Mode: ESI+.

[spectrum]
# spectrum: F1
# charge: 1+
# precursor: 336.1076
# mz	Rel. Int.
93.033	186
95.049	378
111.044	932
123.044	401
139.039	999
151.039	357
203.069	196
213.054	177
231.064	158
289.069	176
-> Composition C16H18NO7+; not identified further. Estimated probability 0.98. It comes off at 37 s.
Fragment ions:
  93.033: C6H5O+
  95.049: C6H7O+
  111.044: C6H7O2+
  123.044: C7H7O2+
  139.039: C7H7O3+
  151.039: C8H7O3+
  203.069: C12H11O3+
  213.054: C13H9O3+
  231.064: C13H11O4+
  289.069: C15H13O6+ (loss of CH5NO)

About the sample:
Mass spectrometer: Thermo Fusion
Material: metabolite standards
Run type: standard
Method: positive ion mode
Data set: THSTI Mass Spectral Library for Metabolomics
